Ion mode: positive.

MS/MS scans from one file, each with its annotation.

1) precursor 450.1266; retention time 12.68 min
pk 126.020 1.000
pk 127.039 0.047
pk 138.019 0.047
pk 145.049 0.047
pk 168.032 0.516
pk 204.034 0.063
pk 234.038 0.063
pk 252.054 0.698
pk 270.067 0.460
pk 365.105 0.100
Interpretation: Ion C14H28NO13S+, likely [M+H]+ of C14H27NO13S; structure open. Confidence 0.95.
Peaks: 127.039: C6H7O3+ | 138.019: C6H4NO3+ | 145.049: C6H9O4+ | 168.032: C4H10NO4S+ | 234.038: C11H8NO5+ | 252.054: C8H14NO6S+ | 365.105: C14H21O11+ (H7NO2S lost)

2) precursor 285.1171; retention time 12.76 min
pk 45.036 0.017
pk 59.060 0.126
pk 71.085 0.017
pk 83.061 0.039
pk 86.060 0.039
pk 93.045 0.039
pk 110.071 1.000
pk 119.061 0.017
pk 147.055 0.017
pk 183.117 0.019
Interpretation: Ion formula C11H17N4O5+; adduct and structure open. Class: Carboxylic acids and derivatives. Confidence 0.91.
Peaks: 59.060: C2H7N2+ | 110.071: C5H8N3+
Candidates for C11H16N4O5 [M+H]+, with the chance of each: Histidylglutamic acid, NC(Cc1c[nH]cn1)C(=O)NC(CCC(=O)O)C(=O)O, p=0.12 | something else, p=0.88

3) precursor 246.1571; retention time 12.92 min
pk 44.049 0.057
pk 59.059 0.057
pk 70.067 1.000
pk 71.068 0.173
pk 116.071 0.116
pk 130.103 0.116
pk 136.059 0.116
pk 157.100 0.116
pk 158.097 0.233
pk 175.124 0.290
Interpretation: Ion C9H20N5O3+, likely [M+H]+ of C9H19N5O3; structure open. Class: Carboxylic acids and derivatives. Confidence 0.92.
Peaks: 44.049: C2H6N+ | 59.059: C2H7N2+ | 70.067: C4H8N+ | 116.071: C5H10NO2+
Candidates for C9H19N5O3 [M+H]+, with the chance of each: alanylarginine, CC(N)C(=O)NC(CCCN=C(N)N)C(=O)O, p=0.07 | CC(N)C(=O)OC(=O)C(N)CCCN=C(N)N, p=0.05 | something else, p=0.88

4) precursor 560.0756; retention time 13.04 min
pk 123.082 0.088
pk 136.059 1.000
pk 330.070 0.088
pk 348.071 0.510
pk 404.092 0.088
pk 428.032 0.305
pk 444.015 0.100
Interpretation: [M+H]+ of C15H23N5O14P2: Adenosine 5'-diphosphoribose, Nc1ncnc2c1ncn2C1OC(COP(=O)(O)OP(=O)(O)OCC(O)C(O)C(O)C=O)C(O)C1O, or an isomer much like it. Class: Purine nucleotides. Confidence 0.97.
Peaks: 123.082: C8H11O+
Candidates for C15H23N5O14P2 [M+H]+, with the chance of each: Adenosine 5'-diphosphoribose, Nc1ncnc2c1ncn2C1OC(COP(=O)(O)OP(=O)(O)OCC2OC(O)C(O)C2O)C(O)C1O, p=0.13 | something else, p=0.87

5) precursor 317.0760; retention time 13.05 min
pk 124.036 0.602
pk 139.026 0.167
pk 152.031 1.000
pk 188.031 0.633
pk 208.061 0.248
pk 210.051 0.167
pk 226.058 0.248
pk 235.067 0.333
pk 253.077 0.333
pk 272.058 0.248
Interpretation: Ion C10H18N2NaO6S+, likely [M+Na]+ of C10H18N2O6S; structure open. Class: Carboxylic acids and derivatives. Confidence 0.93.
Peaks: 124.036: C4H7NNaO2+ | 152.031: C5H7NNaO3+ | 253.077: C9H14N2NaO5+ (CH4OS lost) | 272.058: C9H15NNaO5S+ (CH3NO lost)
Candidates for C10H18N2O6S [M+Na]+, with the chance of each: gamma-Glutamyl-methionine sulfoxide, C[S+]([O-])CCC(NC(=O)CCC(N)C(=O)O)C(=O)O, p=0.51 | C[S+]([O-])CCC(NC(=O)C(N)CCC(=O)O)C(=O)O, p=0.04 | something else, p=0.45

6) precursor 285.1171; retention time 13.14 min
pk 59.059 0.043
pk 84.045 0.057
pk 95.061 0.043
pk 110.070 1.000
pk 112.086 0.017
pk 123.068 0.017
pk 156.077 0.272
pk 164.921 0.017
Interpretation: Ion C11H17N4O5+, likely [M+H]+ of C11H16N4O5; structure open. Class: Carboxylic acids and derivatives. Confidence 0.93.
Peaks: 59.059: C2H7N2+ | 84.045: C4H6NO+ | 95.061: C5H7N2+ | 110.070: C5H8N3+ | 156.077: C6H10N3O2+
Candidates for C11H16N4O5 [M+H]+, with the chance of each: gamma-Glu-His, NC(CCC(=O)NC(Cc1cnc[nH]1)C(=O)O)C(=O)O, p=0.21 | something else, p=0.79

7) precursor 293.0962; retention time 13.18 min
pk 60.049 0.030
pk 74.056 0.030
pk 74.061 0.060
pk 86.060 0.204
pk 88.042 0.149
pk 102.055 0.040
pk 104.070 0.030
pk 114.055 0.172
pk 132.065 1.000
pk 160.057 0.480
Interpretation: EDTA, O=C(O)CN(CCN(CC(=O)O)CC(=O)O)CC(=O)O; C10H16N2O8, [M+H]+. No standard was run. Class: Carboxylic acids and derivatives. Confidence 0.94.
Peaks: 74.061: C3H8NO+ | 86.060: C4H8NO+ | 102.055: C4H8NO2+ | 114.055: C5H8NO2+ | 132.065: C5H10NO3+
Candidates for C10H16N2O8 [M+H]+, with the chance of each: EDTA, O=C(O)CN(CCN(CC(=O)O)CC(=O)O)CC(=O)O, p=0.94 | something else, p=0.06

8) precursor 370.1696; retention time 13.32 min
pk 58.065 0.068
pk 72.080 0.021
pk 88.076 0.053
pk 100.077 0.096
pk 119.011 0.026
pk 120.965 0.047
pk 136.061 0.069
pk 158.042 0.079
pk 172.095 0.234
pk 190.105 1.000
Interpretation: Ion formula C14H28NO10+; adduct and structure open. Confidence 0.93.
Peaks: 58.065: C3H8N+ | 88.076: C4H10NO+ | 100.077: C5H10NO+ | 136.061: C4H10NO4+ | 172.095: C8H14NO3+ | 190.105: C8H16NO4+

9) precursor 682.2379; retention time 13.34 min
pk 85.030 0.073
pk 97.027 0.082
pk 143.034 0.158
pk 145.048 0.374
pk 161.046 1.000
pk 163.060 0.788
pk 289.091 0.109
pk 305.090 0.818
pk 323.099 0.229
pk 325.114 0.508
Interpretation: Ion formula C24H44NO21+; adduct and structure open. Class: Organooxygen compounds. Confidence 0.94.
Peaks: 85.030: C4H5O2+ | 97.027: C5H5O2+ | 143.034: C6H7O4+ | 145.048: C6H9O4+ | 161.046: C6H9O5+ | 163.060: C6H11O5+ | 289.091: C12H17O8+ | 323.099: C12H19O10+ | 325.114: C12H21O10+

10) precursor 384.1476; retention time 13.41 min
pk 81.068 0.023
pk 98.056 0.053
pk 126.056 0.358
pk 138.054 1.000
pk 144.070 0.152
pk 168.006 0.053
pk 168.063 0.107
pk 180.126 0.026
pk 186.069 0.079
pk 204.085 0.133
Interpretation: [M+H]+ of C14H25NO11: Gal.beta.1-4GlcNAc, CC(=O)NC1C(O)OC(CO)C(OC2OC(CO)C(O)C(O)C2O)C1O, or an isomer much like it. Class: Organooxygen compounds. Confidence 0.95.
Peaks: 126.056: C6H8NO2+ | 138.054: C7H8NO2+ | 204.085: C8H14NO5+
Candidates for C14H25NO11 [M+H]+, with the chance of each: Gal.beta.1-4GlcNAc, CC(=O)NC1C(O)OC(CO)C(OC2OC(CO)C(O)C(O)C2O)C1O, p=0.26 | Glycan Lacto-N-biose, CC(=O)NC1C(O)OC(CO)C(O)C1OC1OC(CO)C(O)C(O)C1O, p=0.14 | beta-Galp-(1->6)-GlcNAcp, CC(=O)NC1C(O)OC(COC2OC(CO)C(O)C(O)C2O)C(O)C1O, p=0.07 | beta-GalpNAc-(1->2)-Galp, CC(=O)NC1C(OC2C(O)OC(CO)C(O)C2O)OC(CO)C(O)C1O, p=0.03 | something else, p=0.50

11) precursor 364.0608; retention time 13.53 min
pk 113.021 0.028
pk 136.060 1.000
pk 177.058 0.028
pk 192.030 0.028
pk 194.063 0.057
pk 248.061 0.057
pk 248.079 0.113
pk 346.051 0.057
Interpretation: Ion C10H15N5O8P+, likely [M+H]+ of C10H14N5O8P; structure open. Confidence 0.92.
Peaks: 346.051: C10H13N5O7P+ (H2O lost)
Candidates for C10H14N5O8P [M+H]+, with the chance of each: Fosdenopterin, Nc1nc2c(c(=O)[nH]1)NC1C(N2)OC2COP(=O)(O)OC2C1(O)O, p=0.07 | Nc1ncnc2c1ncn2C1(O)OC(COP(=O)(O)O)C(O)C1O (in silico), p=0.03 | something else, p=0.90

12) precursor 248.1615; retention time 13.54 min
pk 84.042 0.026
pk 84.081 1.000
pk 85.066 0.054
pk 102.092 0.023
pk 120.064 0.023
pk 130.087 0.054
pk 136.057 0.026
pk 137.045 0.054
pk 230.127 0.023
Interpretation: Ion C10H22N3O4+, likely [M+H]+ of C10H21N3O4; structure open. Class: Carboxylic acids and derivatives. Confidence 0.95.
Peaks: 84.081: C5H10N+ | 85.066: C5H9O+ | 130.087: C6H12NO2+
Candidates for C10H21N3O4 [M+H]+, with the chance of each: Lysyl threonine, CC(O)C(NC(=O)C(N)CCCCN)C(=O)O, p=0.47 | Thr-Lys, CC(O)C(N)C(=O)NC(CCCCN)C(=O)O, p=0.05 | something else, p=0.48

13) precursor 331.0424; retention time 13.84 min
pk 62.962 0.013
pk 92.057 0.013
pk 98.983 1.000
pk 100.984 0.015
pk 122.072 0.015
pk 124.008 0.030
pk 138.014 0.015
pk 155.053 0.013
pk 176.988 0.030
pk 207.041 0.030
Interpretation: Ion formula C10H12N4O7P+; adduct and structure open. This ion alone may not settle the call. Confidence 0.97.

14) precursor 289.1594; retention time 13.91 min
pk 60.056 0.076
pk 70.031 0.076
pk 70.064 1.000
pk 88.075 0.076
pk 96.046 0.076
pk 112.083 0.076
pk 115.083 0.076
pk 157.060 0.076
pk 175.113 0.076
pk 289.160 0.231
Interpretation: Ion C10H21N6O4+, likely [M+H]+ of C10H20N6O4; structure open. Class: Carboxylic acids and derivatives. Confidence 0.94.
Peaks: 70.064: C4H8N+ | 88.075: C4H10NO+ | 96.046: C5H6NO+ | 157.060: C6H9N2O3+ | 289.160: C10H21N6O4+ (precursor)

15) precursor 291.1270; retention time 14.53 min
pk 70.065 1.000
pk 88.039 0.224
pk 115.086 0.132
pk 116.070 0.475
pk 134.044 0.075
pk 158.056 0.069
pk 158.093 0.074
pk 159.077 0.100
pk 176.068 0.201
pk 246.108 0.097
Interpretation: Argininosuccinic acid, N=C(NCCCC(N)C(=O)O)NC(CC(=O)O)C(=O)O; C10H18N4O6, [M+H]+. No standard was run. Class: Carboxylic acids and derivatives. Confidence 0.99.
Peaks: 70.065: C4H8N+ | 88.039: C3H6NO2+ | 115.086: C5H11N2O+ | 116.070: C5H10NO2+ | 134.044: C4H8NO4+ | 158.056: C5H8N3O3+ | 159.077: C6H11N2O3+ | 246.108: C9H16N3O5+ (CH3NO lost)
Candidates for C10H18N4O6 [M+H]+, with the chance of each: Argininosuccinic acid, N=C(NCCCC(N)C(=O)O)NC(CC(=O)O)C(=O)O, p=0.99 | something else, p=0.01

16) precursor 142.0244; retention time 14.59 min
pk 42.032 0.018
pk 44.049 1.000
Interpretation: Ion formula C2H9NO4P+; adduct and structure open. Confidence 0.99.
Peaks: 44.049: C2H6N+ (H3PO4 lost)
Candidates for C2H8NO4P [M+H]+, with the chance of each: Ethanolamine phosphate, NCCOP(=O)(O)O, p=0.32 | something else, p=0.68

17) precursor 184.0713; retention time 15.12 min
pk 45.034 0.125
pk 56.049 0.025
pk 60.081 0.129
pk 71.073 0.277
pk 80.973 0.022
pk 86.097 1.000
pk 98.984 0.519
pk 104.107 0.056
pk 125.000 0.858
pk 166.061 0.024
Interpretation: Phosphocholine, C[N+](C)(C)CCOP(=O)([O-])O; C5H15NO4P, [M]+. No standard was run. Confidence 0.96.
Peaks: 45.034: C2H5O+ | 60.081: C3H10N+ protonated trimethylamine | 86.097: C5H12N+ (H3PO4 lost) | 98.984: H4O4P+ (C5H11N lost) | 104.107: C5H14NO+ choline | 125.000: C2H6O4P+ (C3H9N lost)
Candidates for C5H14NO4P [M]+, with the chance of each: Phosphocholine, C[N+](C)(C)CCOP(=O)([O-])O, p=0.96 | something else, p=0.04

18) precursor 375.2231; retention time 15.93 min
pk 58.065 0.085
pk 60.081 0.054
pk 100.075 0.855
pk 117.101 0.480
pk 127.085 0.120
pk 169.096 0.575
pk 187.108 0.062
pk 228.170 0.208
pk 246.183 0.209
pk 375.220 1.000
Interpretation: Ion formula C16H31N4O6+; adduct and structure open. Class: Carboxylic acids and derivatives. Confidence 0.93.
Peaks: 58.065: C3H8N+ | 60.081: C3H10N+ | 100.075: C5H10NO+ | 117.101: C5H13N2O+ | 127.085: C6H11N2O+ | 169.096: C8H13N2O2+ | 187.108: C8H15N2O3+ | 228.170: C11H22N3O2+ | 375.220: C16H31N4O6+ (precursor)

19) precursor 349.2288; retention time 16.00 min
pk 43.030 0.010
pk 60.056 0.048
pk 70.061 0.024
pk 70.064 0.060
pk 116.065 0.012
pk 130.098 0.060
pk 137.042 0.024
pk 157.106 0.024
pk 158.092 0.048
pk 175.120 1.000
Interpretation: Ion formula C12H29N8O4+; adduct and structure open. Class: Carboxylic acids and derivatives. Confidence 0.99.
Peaks: 70.064: C4H8N+ | 130.098: C5H12N3O+ | 158.092: C6H12N3O2+

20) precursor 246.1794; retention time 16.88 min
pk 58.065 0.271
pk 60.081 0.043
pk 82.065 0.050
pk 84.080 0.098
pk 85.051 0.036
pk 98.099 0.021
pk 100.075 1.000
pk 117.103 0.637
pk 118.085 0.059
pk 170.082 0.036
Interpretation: Ion formula C11H24N3O3+; adduct and structure open. Class: Carboxylic acids and derivatives. Confidence 1.00.
Peaks: 58.065: C3H8N+ | 60.081: C3H10N+ | 82.065: C5H8N+ | 84.080: C5H10N+ | 100.075: C5H10NO+ | 117.103: C5H13N2O+ | 118.085: C5H12NO2+
Candidates for C11H24N3O3 [M]+, with the chance of each: C[N+](C)(C)CC(=O)NCCCCC(N)C(=O)O, p=0.22 | C[N+](C)(C)CC(=O)NC(CCCCN)C(=O)O (in silico), p=0.12 | something else, p=0.66
